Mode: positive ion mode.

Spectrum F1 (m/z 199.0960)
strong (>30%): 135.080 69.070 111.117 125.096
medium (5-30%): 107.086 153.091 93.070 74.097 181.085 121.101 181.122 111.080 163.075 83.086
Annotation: Composition C10H15O4+; not identified further. RT 442 s.
Peak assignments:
- 69.070: C5H9+ (C5H6O4 lost)
- 83.086: C6H11+ (C4H4O4 lost)
- 93.070: C7H9+ (C3H6O4 lost)
- 107.086: C8H11+ (C2H4O4 lost)
- 111.080: C7H11O+ (C3H4O3 lost)
- 111.117: C8H15+ (C2O4 lost)
- 121.101: C9H13+ (CH2O4 lost)
- 125.096: C8H13O+ (C2H2O3 lost)
- 135.080: C9H11O+ (CH2O2 + H2O lost)
- 153.091: C9H13O2+ (CH2O2 lost)
- 163.075: C10H11O2+ (2 H2O lost)
- 181.085: C10H13O3+ (H2O lost)

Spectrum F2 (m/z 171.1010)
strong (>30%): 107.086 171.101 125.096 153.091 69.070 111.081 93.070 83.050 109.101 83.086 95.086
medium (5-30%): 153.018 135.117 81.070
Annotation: C9H15O3+; most likely C9H14O3 as [M+H]+. No structure assigned. RT 448 s.
Peak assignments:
- 69.070: C5H9+ (C4H6O3 lost)
- 81.070: C6H9+ (C3H6O3 lost)
- 83.050: C5H7O+ (C4H8O2 lost)
- 83.086: C6H11+ (C3H4O3 lost)
- 93.070: C7H9+ (C2H6O3 lost)
- 95.086: C7H11+ (C2H4O3 lost)
- 107.086: C8H11+ (CH2O2 + H2O lost)
- 109.101: C8H13+ (CH2O3 lost)
- 111.081: C7H11O+ (C2H4O2 lost)
- 125.096: C8H13O+ (CH2O2 lost)
- 153.091: C9H13O2+ (H2O lost)
- 171.101: C9H15O3+ precursor
Structure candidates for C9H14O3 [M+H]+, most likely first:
- 4-hydroxybut-2-enyl 2-methylbut-2-enoate, CC=C(C)C(=O)OCC=CCO (19%)
- Myrotheciumone A, CC1C2CC(=O)OC2CC1(C)O (5%)
- something else (76%)

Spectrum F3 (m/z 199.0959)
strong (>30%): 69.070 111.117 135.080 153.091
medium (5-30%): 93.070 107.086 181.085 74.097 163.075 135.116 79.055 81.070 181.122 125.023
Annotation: Composition C10H15O4+; not identified further. RT 458 s.
Peak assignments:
- 69.070: C5H9+ (C5H6O4 lost)
- 79.055: C6H7+ (C4H8O4 lost)
- 81.070: C6H9+ (C4H6O4 lost)
- 93.070: C7H9+ (C3H6O4 lost)
- 107.086: C8H11+ (C2H4O4 lost)
- 111.117: C8H15+ (C2O4 lost)
- 125.023: C6H5O3+ (C4H10O lost)
- 135.080: C9H11O+ (CH2O2 + H2O lost)
- 153.091: C9H13O2+ (CH2O2 lost)
- 163.075: C10H11O2+ (2 H2O lost)
- 181.085: C10H13O3+ (H2O lost)

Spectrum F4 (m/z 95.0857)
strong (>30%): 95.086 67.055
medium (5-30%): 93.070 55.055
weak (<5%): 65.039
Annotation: Composition C7H11+; not identified further. RT 441 s.
Peak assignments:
- 55.055: C4H7+ (C3H4 lost)
- 67.055: C5H7+ (C2H4 lost)
- 95.086: C7H11+ precursor

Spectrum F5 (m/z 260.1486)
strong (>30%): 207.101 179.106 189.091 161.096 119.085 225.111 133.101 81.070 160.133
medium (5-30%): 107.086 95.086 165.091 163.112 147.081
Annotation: Composition C12H22NO5+; not identified further. RT 455 s.
Peak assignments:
- 81.070: C6H9+ (C6H13NO5 lost)
- 95.086: C7H11+ (C5H11NO5 lost)
- 107.086: C8H11+ (C4H11NO5 lost)
- 119.085: C9H11+ (C3H11NO5 lost)
- 133.101: C10H13+ (C2H9NO5 lost)
- 147.081: C10H11O+ (C2H11NO4 lost)
- 160.133: C8H18NO2+ (C4H4O3 lost)
- 161.096: C11H13O+ (CH9NO4 lost)
- 163.112: C11H15O+ (CH7NO4 lost)
- 165.091: C10H13O2+ (C2H9NO3 lost)
- 179.106: C11H15O2+ (CH7NO3 lost)
- 189.091: C12H13O2+ (H9NO3 lost)
- 207.101: C12H15O3+ (2 H2O + NH3 lost)

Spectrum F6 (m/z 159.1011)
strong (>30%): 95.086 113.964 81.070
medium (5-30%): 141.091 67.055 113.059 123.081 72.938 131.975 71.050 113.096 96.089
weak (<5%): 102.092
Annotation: C8H15O3+; most likely C8H14O3 as [M+H]+. No structure assigned. RT 454 s.
Peak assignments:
- 67.055: C5H7+ (C3H8O3 lost)
- 71.050: C4H7O+ (C4H8O2 lost)
- 81.070: C6H9+ (C2H6O3 lost)
- 95.086: C7H11+ (CH2O2 + H2O lost)
- 113.059: C6H9O2+ (C2H6O lost)
- 113.096: C7H13O+ (CH2O2 lost)
- 123.081: C8H11O+ (2 H2O lost)
- 141.091: C8H13O2+ (H2O lost)

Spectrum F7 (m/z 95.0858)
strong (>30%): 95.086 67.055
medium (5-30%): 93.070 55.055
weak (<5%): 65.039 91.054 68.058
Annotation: Composition C7H11+; not identified further. RT 454 s.
Peak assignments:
- 55.055: C4H7+ (C3H4 lost)
- 65.039: C5H5+ (C2H6 lost)
- 67.055: C5H7+ (C2H4 lost)
- 95.086: C7H11+ precursor

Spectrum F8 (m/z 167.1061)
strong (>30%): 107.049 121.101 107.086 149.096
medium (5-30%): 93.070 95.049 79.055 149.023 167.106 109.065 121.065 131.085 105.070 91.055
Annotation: Composition C10H15O2+; not identified further. RT 458 s.
Peak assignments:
- 79.055: C6H7+ (C4H8O2 lost)
- 91.055: C7H7+ (C3H8O2 lost)
- 93.070: C7H9+ (C3H6O2 lost)
- 95.049: C6H7O+ (C4H8O lost)
- 105.070: C8H9+ (C2H6O2 lost)
- 107.049: C7H7O+ (C3H8O lost)
- 107.086: C8H11+ (C2H4O2 lost)
- 109.065: C7H9O+ (C3H6O lost)
- 121.065: C8H9O+ (C2H6O lost)
- 121.101: C9H13+ (CH2O2 lost)
- 131.085: C10H11+ (2 H2O lost)
- 149.096: C10H13O+ (H2O lost)
- 167.106: C10H15O2+ precursor

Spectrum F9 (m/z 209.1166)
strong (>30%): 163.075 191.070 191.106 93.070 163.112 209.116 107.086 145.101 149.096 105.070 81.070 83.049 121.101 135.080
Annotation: Composition C12H17O3+; not identified further. RT 447 s.
Peak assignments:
- 81.070: C6H9+ (C6H8O3 lost)
- 83.049: C5H7O+ (C7H10O2 lost)
- 93.070: C7H9+ (C5H8O3 lost)
- 105.070: C8H9+ (C4H8O3 lost)
- 107.086: C8H11+ (C4H6O3 lost)
- 121.101: C9H13+ (C3H4O3 lost)
- 135.080: C9H11O+ (C3H6O2 lost)
- 145.101: C11H13+ (CH2O2 + H2O lost)
- 149.096: C10H13O+ (C2H4O2 lost)
- 163.075: C10H11O2+ (C2H6O lost)
- 163.112: C11H15O+ (CH2O2 lost)
- 191.106: C12H15O2+ (H2O lost)
- 209.116: C12H17O3+ precursor

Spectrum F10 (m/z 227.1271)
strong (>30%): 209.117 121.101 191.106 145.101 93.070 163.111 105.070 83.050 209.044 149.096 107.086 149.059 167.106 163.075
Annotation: C12H19O4+; most likely C12H18O4 as [M+H]+. No structure assigned. RT 455 s.
Peak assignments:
- 83.050: C5H7O+ (C7H12O3 lost)
- 93.070: C7H9+ (C5H10O4 lost)
- 105.070: C8H9+ (C4H10O4 lost)
- 107.086: C8H11+ (C4H8O4 lost)
- 121.101: C9H13+ (C3H6O4 lost)
- 145.101: C11H13+ (CH6O4 lost)
- 149.059: C9H9O2+ (C3H10O2 lost)
- 149.096: C10H13O+ (C2H6O3 lost)
- 163.075: C10H11O2+ (C2H8O2 lost)
- 163.111: C11H15O+ (CH2O2 + H2O lost)
- 167.106: C10H15O2+ (C2H4O2 lost)
- 191.106: C12H15O2+ (2 H2O lost)
- 209.117: C12H17O3+ (H2O lost)

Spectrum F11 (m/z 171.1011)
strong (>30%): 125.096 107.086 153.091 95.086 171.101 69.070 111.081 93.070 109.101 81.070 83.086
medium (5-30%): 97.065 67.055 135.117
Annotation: Level 3: related to the [M+H]+ ion of 6-[(2Z)-pent-2-en-1-yl]oxan-2-one, CCC=CCC1CCCC(=O)O1, with +O -CH2 (+1.9793 Da). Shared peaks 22, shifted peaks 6. So [M+H]+ of C9H14O3. The formula is firmer than the structure. RT 460 s.
Peak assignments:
- 67.055: C5H7+ (C4H8O3 lost)
- 69.070: C5H9+ (C4H6O3 lost)
- 81.070: C6H9+ (C3H6O3 lost)
- 83.086: C6H11+ (C3H4O3 lost)
- 93.070: C7H9+ (C2H6O3 lost)
- 95.086: C7H11+ (C2H4O3 lost)
- 97.065: C6H9O+ (C3H6O2 lost)
- 107.086: C8H11+ (CH2O2 + H2O lost)
- 109.101: C8H13+ (CH2O3 lost)
- 111.081: C7H11O+ (C2H4O2 lost)
- 125.096: C8H13O+ (CH2O2 lost)
- 153.091: C9H13O2+ (H2O lost)
- 171.101: C9H15O3+ precursor

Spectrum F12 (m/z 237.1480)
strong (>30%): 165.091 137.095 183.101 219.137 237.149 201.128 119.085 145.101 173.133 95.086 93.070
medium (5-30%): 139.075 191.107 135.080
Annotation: C14H21O3+; most likely C14H20O3 as [M+H]+. No structure assigned. RT 454 s.
Peak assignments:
- 93.070: C7H9+ (C7H12O3 lost)
- 95.086: C7H11+ (C7H10O3 lost)
- 119.085: C9H11+ (C5H10O3 lost)
- 135.080: C9H11O+ (C5H10O2 lost)
- 137.095: C9H13O+ (C5H8O2 lost)
- 139.075: C8H11O2+ (C6H10O lost)
- 145.101: C11H13+ (C3H8O3 lost)
- 165.091: C10H13O2+ (C4H8O lost)
- 173.133: C13H17+ (CH2O2 + H2O lost)
- 183.101: C10H15O3+ (C4H6 lost)
- 191.107: C12H15O2+ (C2H6O lost)
- 201.128: C14H17O+ (2 H2O lost)
- 237.149: C14H21O3+ precursor

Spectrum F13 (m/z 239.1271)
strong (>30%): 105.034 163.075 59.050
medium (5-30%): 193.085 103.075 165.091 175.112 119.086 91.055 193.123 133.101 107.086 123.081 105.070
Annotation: C13H19O4+; most likely C13H18O4 as [M+H]+. No structure assigned. RT 449 s.
Peak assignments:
- 59.050: C3H7O+ (C10H12O3 lost)
- 91.055: C7H7+ (C6H12O4 lost)
- 103.075: C5H11O2+ (C8H8O2 lost)
- 105.034: C7H5O+ (C6H14O3 lost)
- 105.070: C8H9+ (C5H10O4 lost)
- 107.086: C8H11+ (C5H8O4 lost)
- 119.086: C9H11+ (C4H8O4 lost)
- 123.081: C8H11O+ (C5H8O3 lost)
- 133.101: C10H13+ (C3H6O4 lost)
- 163.075: C10H11O2+ (C3H8O2 lost)
- 165.091: C10H13O2+ (C3H6O2 lost)
- 175.112: C12H15O+ (CH2O2 + H2O lost)
- 193.123: C12H17O2+ (CH2O2 lost)

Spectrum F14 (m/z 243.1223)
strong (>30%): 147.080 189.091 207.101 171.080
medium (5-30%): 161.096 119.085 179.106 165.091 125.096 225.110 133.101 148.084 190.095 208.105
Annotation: C12H19O5+; most likely C12H18O5 as [M+H]+. No structure assigned. RT 456 s.
Peak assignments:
- 119.085: C9H11+ (C3H8O5 lost)
- 125.096: C8H13O+ (C4H6O4 lost)
- 133.101: C10H13+ (C2H6O5 lost)
- 147.080: C10H11O+ (C2H8O4 lost)
- 161.096: C11H13O+ (CH6O4 lost)
- 165.091: C10H13O2+ (C2H6O3 lost)
- 171.080: C12H11O+ (H8O4 lost)
- 179.106: C11H15O2+ (CH2O2 + H2O lost)
- 189.091: C12H13O2+ (3 H2O lost)
- 207.101: C12H15O3+ (2 H2O lost)

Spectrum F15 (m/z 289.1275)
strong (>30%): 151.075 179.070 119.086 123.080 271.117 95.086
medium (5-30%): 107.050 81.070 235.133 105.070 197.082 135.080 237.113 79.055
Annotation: C13H21O7+; most likely C13H20O7 as [M+H]+. No structure assigned. RT 442 s.
Peak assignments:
- 79.055: C6H7+
- 81.070: C6H9+
- 95.086: C7H11+ (C6H10O7 lost)
- 105.070: C8H9+ (C5H12O7 lost)
- 107.050: C7H7O+ (C6H14O6 lost)
- 119.086: C9H11+ (C4H10O7 lost)
- 123.080: C8H11O+ (C5H10O6 lost)
- 135.080: C9H11O+ (C4H10O6 lost)
- 151.075: C9H11O2+ (C4H10O5 lost)
- 179.070: C10H11O3+ (C3H10O4 lost)
- 197.082: C10H13O4+ (C3H8O3 lost)
- 271.117: C13H19O6+ (H2O lost)

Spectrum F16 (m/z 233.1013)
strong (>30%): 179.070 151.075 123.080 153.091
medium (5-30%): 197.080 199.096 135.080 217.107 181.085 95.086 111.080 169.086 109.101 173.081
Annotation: C10H17O6+; most likely C10H16O6 as [M+H]+. No structure assigned. RT 452 s.
Peak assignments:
- 95.086: C7H11+ (C3H6O6 lost)
- 109.101: C8H13+ (C2H4O6 lost)
- 111.080: C7H11O+ (C3H6O5 lost)
- 123.080: C8H11O+ (C2H6O5 lost)
- 135.080: C9H11O+ (CH6O5 lost)
- 151.075: C9H11O2+ (CH6O4 lost)
- 153.091: C9H13O2+ (CH4O4 lost)
- 169.086: C9H13O3+ (CH2O2 + H2O lost)
- 173.081: C8H13O4+ (C2H4O2 lost)
- 179.070: C10H11O3+ (3 H2O lost)
- 197.080: C10H13O4+ (2 H2O lost)

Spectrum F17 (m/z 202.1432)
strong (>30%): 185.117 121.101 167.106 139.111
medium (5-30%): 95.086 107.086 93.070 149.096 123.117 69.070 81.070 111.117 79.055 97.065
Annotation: C10H20NO3+; most likely C10H16O3 as [M+NH4]+. No structure assigned. RT 457 s.
Peak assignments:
- 69.070: C5H9+ (C5H11NO3 lost)
- 79.055: C6H7+ (C4H13NO3 lost)
- 81.070: C6H9+ (C4H11NO3 lost)
- 93.070: C7H9+ (C3H11NO3 lost)
- 95.086: C7H11+ (C3H9NO3 lost)
- 97.065: C6H9O+ (C4H11NO2 lost)
- 107.086: C8H11+ (C2H9NO3 lost)
- 111.117: C8H15+ (C2H5NO3 lost)
- 121.101: C9H13+ (CH7NO3 lost)
- 123.117: C9H15+ (CH5NO3 lost)
- 139.111: C9H15O+ (CH5NO2 lost)
- 149.096: C10H13O+ (2 H2O + NH3 lost)
- 167.106: C10H15O2+ (H2O + NH3 lost)
- 185.117: C10H17O3+ (NH3 lost)

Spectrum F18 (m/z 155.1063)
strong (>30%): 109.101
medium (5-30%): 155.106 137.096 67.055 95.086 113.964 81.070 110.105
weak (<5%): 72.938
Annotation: Composition C9H15O2+; not identified further. RT 450 s.
Peak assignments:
- 67.055: C5H7+ (C4H8O2 lost)
- 81.070: C6H9+ (C3H6O2 lost)
- 95.086: C7H11+ (C2H4O2 lost)
- 109.101: C8H13+ (CH2O2 lost)
- 137.096: C9H13O+ (H2O lost)
- 155.106: C9H15O2+ precursor

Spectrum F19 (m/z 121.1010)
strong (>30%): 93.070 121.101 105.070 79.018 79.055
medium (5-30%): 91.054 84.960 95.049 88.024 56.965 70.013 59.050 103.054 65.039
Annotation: Composition C9H13+; not identified further. RT 453 s.
Peak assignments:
- 65.039: C5H5+ (C4H8 lost)
- 79.055: C6H7+ (C3H6 lost)
- 91.054: C7H7+ (C2H6 lost)
- 93.070: C7H9+ (C2H4 lost)
- 105.070: C8H9+ (CH4 lost)
- 121.101: C9H13+ precursor

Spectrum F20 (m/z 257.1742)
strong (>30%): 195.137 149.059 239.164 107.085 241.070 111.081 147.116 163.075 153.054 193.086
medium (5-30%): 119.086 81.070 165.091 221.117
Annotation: Composition C14H25O4+; not identified further. RT 447 s.
Peak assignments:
- 81.070: C6H9+ (C8H16O4 lost)
- 107.085: C8H11+ (C6H14O4 lost)
- 111.081: C7H11O+ (C7H14O3 lost)
- 119.086: C9H11+ (C5H14O4 lost)
- 147.116: C11H15+ (C3H10O4 lost)
- 195.137: C12H19O2+ (C2H6O2 lost)
- 239.164: C14H23O3+ (H2O lost)

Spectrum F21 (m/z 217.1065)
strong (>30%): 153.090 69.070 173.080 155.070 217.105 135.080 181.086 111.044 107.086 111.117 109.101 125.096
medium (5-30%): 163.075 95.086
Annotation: Not annotated. RT 454 s.

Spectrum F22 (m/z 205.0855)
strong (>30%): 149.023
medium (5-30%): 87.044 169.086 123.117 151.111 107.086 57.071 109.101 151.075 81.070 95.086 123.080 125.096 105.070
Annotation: Composition C12H13O3+; not identified further. RT 447 s.
Peak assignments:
- 57.071: C4H9+ (C8H4O3 lost)
- 81.070: C6H9+ (C6H4O3 lost)
- 87.044: C4H7O2+ (C8H6O lost)
- 105.070: C8H9+ (C4H4O3 lost)
- 107.086: C8H11+ (C4H2O3 lost)
- 123.080: C8H11O+ (C4H2O2 lost)
- 149.023: C8H5O3+ (C4H8 lost)
- 151.075: C9H11O2+ (C3H2O lost)

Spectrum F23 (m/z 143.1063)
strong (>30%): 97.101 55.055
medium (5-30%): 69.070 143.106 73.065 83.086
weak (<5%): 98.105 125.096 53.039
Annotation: Composition C8H15O2+; not identified further. RT 461 s.
Peak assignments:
- 55.055: C4H7+ (C4H8O2 lost)
- 69.070: C5H9+ (C3H6O2 lost)
- 73.065: C4H9O+ (C4H6O lost)
- 83.086: C6H11+ (C2H4O2 lost)
- 97.101: C7H13+ (CH2O2 lost)
- 125.096: C8H13O+ (H2O lost)
- 143.106: C8H15O2+ precursor

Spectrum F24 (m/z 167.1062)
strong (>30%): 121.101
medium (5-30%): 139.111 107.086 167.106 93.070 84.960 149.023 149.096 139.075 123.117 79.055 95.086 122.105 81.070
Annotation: Composition C10H15O2+; not identified further. RT 448 s.
Peak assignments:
- 79.055: C6H7+ (C4H8O2 lost)
- 81.070: C6H9+ (C4H6O2 lost)
- 93.070: C7H9+ (C3H6O2 lost)
- 95.086: C7H11+ (C3H4O2 lost)
- 107.086: C8H11+ (C2H4O2 lost)
- 121.101: C9H13+ (CH2O2 lost)
- 123.117: C9H15+ (CO2 lost)
- 139.075: C8H11O2+ (C2H4 lost)
- 139.111: C9H15O+ (CO lost)
- 149.096: C10H13O+ (H2O lost)
- 167.106: C10H15O2+ precursor

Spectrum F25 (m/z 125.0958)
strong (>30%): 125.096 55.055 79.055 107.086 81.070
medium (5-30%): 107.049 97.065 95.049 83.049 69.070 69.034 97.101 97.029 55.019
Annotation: Composition C8H13O+; not identified further. RT 459 s.
Peak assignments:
- 55.019: C3H3O+ (C5H10 lost)
- 55.055: C4H7+ (C4H6O lost)
- 69.034: C4H5O+ (C4H8 lost)
- 69.070: C5H9+ (C3H4O lost)
- 79.055: C6H7+ (C2H6O lost)
- 81.070: C6H9+ (C2H4O lost)
- 83.049: C5H7O+ (C3H6 lost)
- 95.049: C6H7O+ (C2H6 lost)
- 97.065: C6H9O+ (C2H4 lost)
- 97.101: C7H13+ (CO lost)
- 107.086: C8H11+ (H2O lost)
- 125.096: C8H13O+ precursor

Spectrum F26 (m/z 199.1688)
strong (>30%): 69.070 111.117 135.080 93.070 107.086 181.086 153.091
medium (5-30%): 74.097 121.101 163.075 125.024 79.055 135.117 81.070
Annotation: Composition C12H23O2+; not identified further. RT 457 s.
Peak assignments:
- 69.070: C5H9+ (C7H14O2 lost)
- 79.055: C6H7+ (C6H16O2 lost)
- 81.070: C6H9+ (C6H14O2 lost)
- 93.070: C7H9+ (C5H14O2 lost)
- 107.086: C8H11+ (C4H12O2 lost)
- 111.117: C8H15+ (C4H8O2 lost)
- 121.101: C9H13+ (C3H10O2 lost)
- 135.117: C10H15+ (C2H8O2 lost)
Structure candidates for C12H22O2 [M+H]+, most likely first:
- 5-Dodecanolide, CCCCCCCC1CCCC(=O)O1 (9%)
- citral dimethyl acetal, COC(C=C(C)CCC=C(C)C)OC (7%)
- 5,5-dibutyloxolan-2-one, CCCCC1(CCCC)CCC(=O)O1 (4%)
- something else (80%)

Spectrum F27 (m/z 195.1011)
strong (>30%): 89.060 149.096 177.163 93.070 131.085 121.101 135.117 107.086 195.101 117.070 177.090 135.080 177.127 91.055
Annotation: C11H15O3+; most likely C11H14O3 as [M+H]+. No structure assigned. RT 456 s.
Peak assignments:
- 91.055: C7H7+ (C4H8O3 lost)
- 93.070: C7H9+ (C4H6O3 lost)
- 107.086: C8H11+ (C3H4O3 lost)
- 117.070: C9H9+ (C2H6O3 lost)
- 121.101: C9H13+ (C2H2O3 lost)
- 131.085: C10H11+ (CH2O2 + H2O lost)
- 135.080: C9H11O+ (C2H4O2 lost)
- 149.096: C10H13O+ (CH2O2 lost)
- 177.090: C11H13O2+ (H2O lost)
- 195.101: C11H15O3+ precursor

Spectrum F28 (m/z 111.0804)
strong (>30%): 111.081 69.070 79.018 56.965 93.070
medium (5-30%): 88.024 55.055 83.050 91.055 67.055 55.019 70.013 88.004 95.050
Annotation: Composition C7H11O+; not identified further. RT 451 s.
Peak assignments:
- 55.019: C3H3O+ (C4H8 lost)
- 55.055: C4H7+ (C3H4O lost)
- 67.055: C5H7+ (C2H4O lost)
- 69.070: C5H9+ (C2H2O lost)
- 83.050: C5H7O+ (C2H4 lost)
- 93.070: C7H9+ (H2O lost)
- 95.050: C6H7O+ (CH4 lost)
- 111.081: C7H11O+ precursor

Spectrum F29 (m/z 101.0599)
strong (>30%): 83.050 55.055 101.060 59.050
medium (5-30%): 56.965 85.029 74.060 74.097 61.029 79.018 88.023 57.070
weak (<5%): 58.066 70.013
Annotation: C5H9O2+; most likely C5H8O2 as [M+H]+. No structure assigned. RT 453 s.
Peak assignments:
- 55.055: C4H7+ (CH2O2 lost)
- 57.070: C4H9+ (CO2 lost)
- 59.050: C3H7O+ (C2H2O lost)
- 61.029: C2H5O2+ (C3H4 lost)
- 83.050: C5H7O+ (H2O lost)
- 85.029: C4H5O2+ (CH4 lost)
- 101.060: C5H9O2+ precursor
Structure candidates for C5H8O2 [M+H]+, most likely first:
- Acetylacetone, CC(=O)CC(C)=O (19%)
- 4-Oxopentanal, CC(=O)CCC=O (10%)
- Glutaraldehyde, O=CCCCC=O (9%)
- something else (62%)

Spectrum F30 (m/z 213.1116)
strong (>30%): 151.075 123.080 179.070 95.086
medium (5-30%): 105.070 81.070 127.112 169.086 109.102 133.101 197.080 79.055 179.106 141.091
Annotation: Composition C11H17O4+; not identified further. RT 447 s.
Peak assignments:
- 79.055: C6H7+ (C5H10O4 lost)
- 81.070: C6H9+ (C5H8O4 lost)
- 95.086: C7H11+ (C4H6O4 lost)
- 105.070: C8H9+ (C3H8O4 lost)
- 109.102: C8H13+ (C3H4O4 lost)
- 123.080: C8H11O+ (C3H6O3 lost)
- 127.112: C8H15O+ (C3H2O3 lost)
- 133.101: C10H13+ (CH4O4 lost)
- 141.091: C8H13O2+ (C3H4O2 lost)
- 151.075: C9H11O2+ (C2H6O2 lost)
- 169.086: C9H13O3+ (C2H4O lost)
- 179.070: C10H11O3+ (CH6O lost)
- 197.080: C10H13O4+ (CH4 lost)

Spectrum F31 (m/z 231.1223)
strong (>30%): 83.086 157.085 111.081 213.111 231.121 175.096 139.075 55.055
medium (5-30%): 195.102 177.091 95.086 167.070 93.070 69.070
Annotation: Composition C11H19O5+; not identified further. RT 452 s.
Peak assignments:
- 55.055: C4H7+ (C7H12O5 lost)
- 69.070: C5H9+ (C6H10O5 lost)
- 83.086: C6H11+ (C5H8O5 lost)
- 93.070: C7H9+ (C4H10O5 lost)
- 95.086: C7H11+ (C4H8O5 lost)
- 111.081: C7H11O+ (C4H8O4 lost)
- 139.075: C8H11O2+ (C3H8O3 lost)
- 157.085: C8H13O3+ (C3H6O2 lost)
- 167.070: C9H11O3+ (C2H8O2 lost)
- 175.096: C8H15O4+ (C3H4O lost)
- 177.091: C11H13O2+ (3 H2O lost)
- 195.102: C11H15O3+ (2 H2O lost)
- 231.121: C11H19O5+ precursor
Structure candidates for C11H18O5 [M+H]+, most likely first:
- 8-(oxiran-2-ylmethoxy)-8-oxooctanoic acid, O=C(O)CCCCCCC(=O)OCC1CO1 (15%)
- something else (85%)

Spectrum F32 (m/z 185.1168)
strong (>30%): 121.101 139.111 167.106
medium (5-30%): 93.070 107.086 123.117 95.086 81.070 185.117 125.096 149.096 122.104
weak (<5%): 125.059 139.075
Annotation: Composition C10H17O3+; not identified further. RT 450 s.
Peak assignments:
- 81.070: C6H9+ (C4H8O3 lost)
- 93.070: C7H9+ (C3H8O3 lost)
- 95.086: C7H11+ (C3H6O3 lost)
- 107.086: C8H11+ (C2H6O3 lost)
- 121.101: C9H13+ (CH2O2 + H2O lost)
- 123.117: C9H15+ (CH2O3 lost)
- 125.059: C7H9O2+ (C3H8O lost)
- 125.096: C8H13O+ (C2H4O2 lost)
- 139.075: C8H11O2+ (C2H6O lost)
- 139.111: C9H15O+ (CH2O2 lost)
- 149.096: C10H13O+ (2 H2O lost)
- 167.106: C10H15O2+ (H2O lost)
- 185.117: C10H17O3+ precursor

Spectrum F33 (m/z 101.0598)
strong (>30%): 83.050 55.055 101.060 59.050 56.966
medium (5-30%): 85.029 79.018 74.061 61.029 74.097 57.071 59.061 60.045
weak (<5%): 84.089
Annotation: C5H9O2+; most likely C5H8O2 as [M+H]+. No structure assigned. RT 442 s.
Peak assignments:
- 55.055: C4H7+ (CH2O2 lost)
- 57.071: C4H9+ (CO2 lost)
- 59.050: C3H7O+ (C2H2O lost)
- 61.029: C2H5O2+ (C3H4 lost)
- 83.050: C5H7O+ (H2O lost)
- 85.029: C4H5O2+ (CH4 lost)
- 101.060: C5H9O2+ precursor
Structure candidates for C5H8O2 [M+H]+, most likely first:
- Acetylacetone, CC(=O)CC(C)=O (35%)
- 4-Oxopentanal, CC(=O)CCC=O (10%)
- Glutaraldehyde, O=CCCCC=O (9%)
- something else (46%)

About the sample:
The study covers: Bacteria, Fungi
MS platform: Q Exactive Plus
Material: building material coupon swab
Setting: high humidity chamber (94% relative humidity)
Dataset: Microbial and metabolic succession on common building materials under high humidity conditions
